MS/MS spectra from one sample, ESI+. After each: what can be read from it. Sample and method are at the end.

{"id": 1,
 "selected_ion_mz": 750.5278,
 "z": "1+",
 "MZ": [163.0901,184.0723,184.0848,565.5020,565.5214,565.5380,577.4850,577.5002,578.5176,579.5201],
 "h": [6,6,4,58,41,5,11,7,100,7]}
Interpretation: PS 33:0, C39H76NO10P, [M+H]+; phosphatidylserine by its class-specific fragments. It comes off at 5.9 min.
Peaks:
  577.5002: C33H69O7+
  577.4850: C36H65O5+
  565.5214: C36H69O4+

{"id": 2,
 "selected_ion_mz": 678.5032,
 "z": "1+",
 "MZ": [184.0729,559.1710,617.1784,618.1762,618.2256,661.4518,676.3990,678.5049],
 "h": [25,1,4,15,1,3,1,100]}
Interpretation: Level 3: PC 28:0 | C36H72NO8P | [M+H]+. It comes off at 5.2 min.
Peaks:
  678.5049: C36H73NO8P+ (precursor)
  184.0729: C5H15NO4P+

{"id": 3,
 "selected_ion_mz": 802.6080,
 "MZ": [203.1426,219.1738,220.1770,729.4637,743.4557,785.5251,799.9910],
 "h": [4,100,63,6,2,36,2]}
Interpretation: Unknown. It comes off at 5.8 min.

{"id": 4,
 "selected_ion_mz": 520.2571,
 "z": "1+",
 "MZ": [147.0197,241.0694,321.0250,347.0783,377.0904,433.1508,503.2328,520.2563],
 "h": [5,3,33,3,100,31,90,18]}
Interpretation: Best formula C28H39N3O4 as [M+K]+; not identified further. It comes off at 2.6 min.
Peaks:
  520.2563: C28H39KN3O4+ (precursor)
  503.2328: C28H36KN2O4+
  433.1508: C23H26KN2O4+
  377.0904: C19H18KN2O4+
  321.0250: C15H10KN2O4+

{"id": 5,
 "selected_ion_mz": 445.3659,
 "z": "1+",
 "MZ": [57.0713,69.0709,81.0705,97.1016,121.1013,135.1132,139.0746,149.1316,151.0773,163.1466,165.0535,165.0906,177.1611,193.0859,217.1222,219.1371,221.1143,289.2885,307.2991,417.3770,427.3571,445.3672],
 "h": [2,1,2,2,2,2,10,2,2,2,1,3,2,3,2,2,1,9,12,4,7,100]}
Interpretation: The ion is C29H49O3+. (p = 0.98). It comes off at 5.1 min.
Peaks:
  445.3672: C29H49O3+ (precursor)
  427.3571: C29H47O2+
  307.2991: C21H39O+
  289.2885: C21H37+
  219.1371: C14H19O2+
  217.1222: C14H17O2+
  193.0859: C11H13O3+
  165.0906: C10H13O2+
  165.0535: C9H9O3+
  149.1316: C11H17+
  139.0746: C8H11O2+
  121.1013: C9H13+
  97.1016: C7H13+
  81.0705: C6H9+
  69.0709: C5H9+

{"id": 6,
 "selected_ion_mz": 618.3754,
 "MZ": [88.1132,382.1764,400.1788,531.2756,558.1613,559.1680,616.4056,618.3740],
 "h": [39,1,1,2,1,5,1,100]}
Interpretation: Unassigned. It comes off at 2.9 min.

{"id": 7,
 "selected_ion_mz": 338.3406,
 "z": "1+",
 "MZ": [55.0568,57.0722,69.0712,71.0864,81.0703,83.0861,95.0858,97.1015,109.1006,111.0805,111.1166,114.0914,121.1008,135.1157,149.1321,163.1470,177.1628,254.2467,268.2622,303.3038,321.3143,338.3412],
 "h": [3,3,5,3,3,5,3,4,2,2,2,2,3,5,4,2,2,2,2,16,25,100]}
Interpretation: Lipid FA 22:1 amide (C22H43NO, [M+H]+), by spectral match. It comes off at 4.5 min.
Peaks:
  338.3412: C22H44NO+ (precursor)
  321.3143: C22H41O+
  303.3038: C22H39+
  254.2467: C16H32NO+
  177.1628: C13H21+
  163.1470: C12H19+
  149.1321: C11H17+
  135.1157: C10H15+
  121.1008: C9H13+
  114.0914: C6H12NO+
  111.1166: C8H15+
  111.0805: C7H11O+
  109.1006: C8H13+
  97.1015: C7H13+
  95.0858: C7H11+
  83.0861: C6H11+
  81.0703: C6H9+
  71.0864: C5H11+

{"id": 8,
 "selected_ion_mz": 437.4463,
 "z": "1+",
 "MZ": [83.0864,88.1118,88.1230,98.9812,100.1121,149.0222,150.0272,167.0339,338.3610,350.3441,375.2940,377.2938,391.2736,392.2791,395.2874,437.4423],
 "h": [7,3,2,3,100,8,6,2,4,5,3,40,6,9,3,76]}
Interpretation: C28H57N2O+; most likely C28H56N2O as [M+H]+. No structure assigned. (p = 0.95). It comes off at 4.6 min.
Peaks:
  437.4423: C28H57N2O+ (precursor)
  100.1121: C6H14N+
  83.0864: C6H11+

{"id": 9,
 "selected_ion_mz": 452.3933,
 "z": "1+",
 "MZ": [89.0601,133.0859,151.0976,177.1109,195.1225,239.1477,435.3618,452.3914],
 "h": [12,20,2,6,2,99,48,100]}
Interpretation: C24H54NO6+; most likely C24H50O6 as [M+NH4]+. No structure assigned. (p = 0.98). It comes off at 2.5 min.
Peaks:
  452.3914: C24H54NO6+ (precursor)
  239.1477: C10H23O6+
Possible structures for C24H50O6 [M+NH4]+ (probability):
  43% CCCCCCCCCCCCCCOCCOCCOCCOCCOCCO
  5% CCCCCCCCCCCCC(C)OCCOCCOCCOCCOCCO (in silico)
  52% other

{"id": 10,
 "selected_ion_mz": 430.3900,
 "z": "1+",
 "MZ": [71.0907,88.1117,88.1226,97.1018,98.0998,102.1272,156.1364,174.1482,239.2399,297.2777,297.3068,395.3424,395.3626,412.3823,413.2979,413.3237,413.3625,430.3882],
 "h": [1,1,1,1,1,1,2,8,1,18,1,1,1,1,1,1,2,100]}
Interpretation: C25H52NO4+; most likely C25H51NO4 as [M+H]+. No structure assigned. Likely class: Fatty Acyls. (p = 0.95). It comes off at 4.1 min.
Peaks:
  430.3882: C25H52NO4+ (precursor)
  413.3625: C25H49O4+
  297.2777: C19H37O2+
  174.1482: C9H20NO2+
  102.1272: C6H16N+
Possible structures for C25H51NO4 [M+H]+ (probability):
  17% CCCCCCCCCCCCCCCC(=O)OC(C)CN(CC(C)O)CC(C)O (in silico)
  83% other

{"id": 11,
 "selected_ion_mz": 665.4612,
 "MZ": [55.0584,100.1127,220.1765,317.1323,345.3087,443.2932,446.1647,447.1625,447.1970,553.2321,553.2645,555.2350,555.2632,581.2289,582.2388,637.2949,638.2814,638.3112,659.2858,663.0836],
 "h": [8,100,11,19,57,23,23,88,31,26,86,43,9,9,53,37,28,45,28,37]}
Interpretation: No annotation. It comes off at 2.6 min.

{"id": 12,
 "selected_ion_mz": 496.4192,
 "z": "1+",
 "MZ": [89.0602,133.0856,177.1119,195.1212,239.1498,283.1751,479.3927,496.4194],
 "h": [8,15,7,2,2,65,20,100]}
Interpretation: C26H58NO7+; most likely C26H54O7 as [M+NH4]+. No structure assigned. (p = 0.99). It comes off at 2.5 min.
Peaks:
  496.4194: C26H58NO7+ (precursor)
  479.3927: C26H55O7+
  283.1751: C12H27O7+
Possible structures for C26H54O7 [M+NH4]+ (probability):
  30% 3,6,9,12,15,18-Hexaoxadotriacontan-1-ol, CCCCCCCCCCCCCCOCCOCCOCCOCCOCCOCCO
  7% CCCCCCCCCCCCC(C)OCCOCCOCCOCCOCCOCCO (in silico)
  63% other

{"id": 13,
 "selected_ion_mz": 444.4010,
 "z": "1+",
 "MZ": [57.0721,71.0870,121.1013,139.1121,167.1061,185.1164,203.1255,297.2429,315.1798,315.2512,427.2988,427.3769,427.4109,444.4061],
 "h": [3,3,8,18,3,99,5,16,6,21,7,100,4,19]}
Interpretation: C26H54NO4+; most likely C26H50O4 as [M+NH4]+. No structure assigned. Likely class: Fatty Acyls. (p = 0.99). It comes off at 5.6 min.
Peaks:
  444.4061: C26H54NO4+ (precursor)
  427.3769: C26H51O4+
  315.2512: C18H35O4+
  185.1164: C10H17O3+
  139.1121: C9H15O+
  121.1013: C9H13+
Possible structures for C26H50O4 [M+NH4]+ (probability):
  30% Dioctyl sebacate, CCCCCCCCOC(=O)CCCCCCCCC(=O)OCCCCCCCC
  9% bis (2ethylhexyl) sebacate, CCCCC(CC)COC(=O)CCCCCCCCC(=O)OCC(CC)CCCC
  7% bis(6-methylheptyl) decanedioate, CC(C)CCCCCOC(=O)CCCCCCCCC(=O)OCCCCCC(C)C
  54% other

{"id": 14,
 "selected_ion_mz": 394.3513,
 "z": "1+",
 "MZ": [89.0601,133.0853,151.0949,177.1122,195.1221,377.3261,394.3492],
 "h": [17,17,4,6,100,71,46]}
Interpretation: C21H48NO5+; most likely C21H44O5 as [M+NH4]+. No structure assigned. Likely class: Organooxygen compounds. (p = 0.95). It comes off at 2.2 min.
Peaks:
  394.3492: C21H48NO5+ (precursor)
  377.3261: C21H45O5+
  195.1221: C8H19O5+
Possible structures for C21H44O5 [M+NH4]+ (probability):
  26% 2-[2-[2-(2-tridecoxyethoxy)ethoxy]ethoxy]ethanol, CCCCCCCCCCCCCOCCOCCOCCOCCO
  3% 2-[2-[2-[2-(11-methyldodecoxy)ethoxy]ethoxy]ethoxy]ethanol, CC(C)CCCCCCCCCCOCCOCCOCCOCCO
  71% other

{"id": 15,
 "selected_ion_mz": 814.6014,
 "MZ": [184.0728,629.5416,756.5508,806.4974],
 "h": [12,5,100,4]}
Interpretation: Unknown. It comes off at 5.7 min.

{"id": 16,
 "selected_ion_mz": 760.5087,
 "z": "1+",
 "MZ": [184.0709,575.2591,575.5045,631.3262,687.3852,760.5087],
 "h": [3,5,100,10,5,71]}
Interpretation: Level 3: PS 34:2 | C40H74NO10P | [M+H]+. It comes off at 5.4 min.
Peaks:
  760.5087: C40H75NO10P+ (precursor)
  575.5045: C37H67O4+

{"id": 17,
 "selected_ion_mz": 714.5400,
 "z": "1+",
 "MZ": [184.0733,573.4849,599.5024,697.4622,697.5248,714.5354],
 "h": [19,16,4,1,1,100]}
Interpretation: ether phosphatidylcholine; PC O-32:3; C40H76NO7P; [M+H]+. It comes off at 5.9 min.
Peaks:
  714.5354: C40H77NO7P+ (precursor)
  599.5024: C39H67O4+
  573.4849: C37H65O4+
  184.0733: C5H15NO4P+

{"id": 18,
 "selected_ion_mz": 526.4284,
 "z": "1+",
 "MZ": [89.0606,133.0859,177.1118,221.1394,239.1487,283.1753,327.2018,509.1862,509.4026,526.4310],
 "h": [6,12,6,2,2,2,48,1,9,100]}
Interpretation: C27H60NO8+; most likely C27H56O8 as [M+NH4]+. No structure assigned. (p = 0.92). It comes off at 2.0 min.
Peaks:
  526.4310: C27H60NO8+ (precursor)
  509.4026: C27H57O8+
  327.2018: C14H31O8+
  283.1753: C12H27O7+

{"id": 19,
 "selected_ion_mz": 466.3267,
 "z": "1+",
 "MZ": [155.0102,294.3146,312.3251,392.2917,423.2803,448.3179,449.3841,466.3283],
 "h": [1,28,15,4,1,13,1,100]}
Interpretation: C23H49NO6P+; most likely C23H48NO6P as [M+H]+. No structure assigned. (p = 0.98). It comes off at 2.9 min.
Peaks:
  466.3283: C23H49NO6P+ (precursor)
  448.3179: C23H47NO5P+
  392.2917: C20H43NO4P+
  312.3251: C20H42NO+
  294.3146: C20H40N+

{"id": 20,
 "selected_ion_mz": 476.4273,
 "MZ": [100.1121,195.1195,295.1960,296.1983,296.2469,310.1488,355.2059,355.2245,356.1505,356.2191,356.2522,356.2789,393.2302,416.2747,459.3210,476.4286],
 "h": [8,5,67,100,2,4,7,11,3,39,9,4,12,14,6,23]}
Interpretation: No confident match or formula. It comes off at 2.2 min.

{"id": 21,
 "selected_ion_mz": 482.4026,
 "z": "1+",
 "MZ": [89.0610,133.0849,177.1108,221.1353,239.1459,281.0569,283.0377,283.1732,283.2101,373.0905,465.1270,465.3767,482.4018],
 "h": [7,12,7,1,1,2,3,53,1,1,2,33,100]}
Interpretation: C25H56NO7+; most likely C25H52O7 as [M+NH4]+. No structure assigned. (p = 0.93). It comes off at 2.2 min.
Peaks:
  482.4018: C25H56NO7+ (precursor)
  465.3767: C25H53O7+
  283.1732: C12H27O7+
Possible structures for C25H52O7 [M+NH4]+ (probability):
  22% CCCCCCCCCCCCCOCCOCCOCCOCCOCCOCCO
  10% CCCCCCCCCCCC(C)OCCOCCOCCOCCOCCOCCO (in silico)
  68% other

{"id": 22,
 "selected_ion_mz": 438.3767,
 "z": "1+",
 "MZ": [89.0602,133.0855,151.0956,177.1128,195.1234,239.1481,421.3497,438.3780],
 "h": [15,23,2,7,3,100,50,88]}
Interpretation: C23H52NO6+; most likely C23H48O6 as [M+NH4]+. No structure assigned. (p = 0.98). It comes off at 2.1 min.
Peaks:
  438.3780: C23H52NO6+ (precursor)
  421.3497: C23H49O6+
  239.1481: C10H23O6+
Possible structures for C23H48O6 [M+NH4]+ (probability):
  20% 2-[2-[2-[2-(2-tridecoxyethoxy)ethoxy]ethoxy]ethoxy]ethanol, CCCCCCCCCCCCCOCCOCCOCCOCCOCCO
  8% CCCCCCCCCCCC(C)OCCOCCOCCOCCOCCO (in silico)
  3% CC(C)CC(C)CCCC(C)CCOCCOCCOCCOCCOCCO
  69% other

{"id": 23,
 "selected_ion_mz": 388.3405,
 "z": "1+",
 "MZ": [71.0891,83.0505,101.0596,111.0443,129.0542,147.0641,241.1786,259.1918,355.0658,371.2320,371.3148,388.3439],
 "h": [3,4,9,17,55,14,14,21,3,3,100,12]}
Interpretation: The ion is C22H46NO4+. (p = 1.00). It comes off at 4.3 min.
Peaks:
  388.3439: C22H46NO4+ (precursor)
  371.3148: C22H43O4+
  259.1918: C14H27O4+
  147.0641: C6H11O4+
  129.0542: C6H9O3+
  111.0443: C6H7O2+
  101.0596: C5H9O2+

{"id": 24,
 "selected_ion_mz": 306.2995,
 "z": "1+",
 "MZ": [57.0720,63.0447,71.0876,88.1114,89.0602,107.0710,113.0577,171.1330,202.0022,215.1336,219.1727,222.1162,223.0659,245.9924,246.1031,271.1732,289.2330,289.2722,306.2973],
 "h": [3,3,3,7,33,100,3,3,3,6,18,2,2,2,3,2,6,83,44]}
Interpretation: C17H40NO3+; most likely C17H36O3 as [M+NH4]+. No structure assigned. (p = 0.94). It comes off at 2.4 min.
Peaks:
  306.2973: C17H40NO3+ (precursor)
  289.2722: C17H37O3+
  107.0710: C4H11O3+
Possible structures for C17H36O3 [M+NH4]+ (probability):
  44% 2-(2-tridecoxyethoxy)ethanol, CCCCCCCCCCCCCOCCOCCO
  3% 2-[2-(11-methyldodecoxy)ethoxy]ethanol, CC(C)CCCCCCCCCCOCCOCCO
  53% other

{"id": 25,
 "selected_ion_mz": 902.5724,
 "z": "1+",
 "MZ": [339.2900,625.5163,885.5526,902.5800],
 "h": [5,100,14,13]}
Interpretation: C47H85NO13P+; most likely C47H81O13P as [M+NH4]+. No structure assigned. (p = 1.00). It comes off at 5.4 min.
Peaks:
  902.5800: C47H85NO13P+ (precursor)
  885.5526: C47H82O13P+
  339.2900: C21H39O3+

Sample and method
Source given for the study: Homo sapiens
Study: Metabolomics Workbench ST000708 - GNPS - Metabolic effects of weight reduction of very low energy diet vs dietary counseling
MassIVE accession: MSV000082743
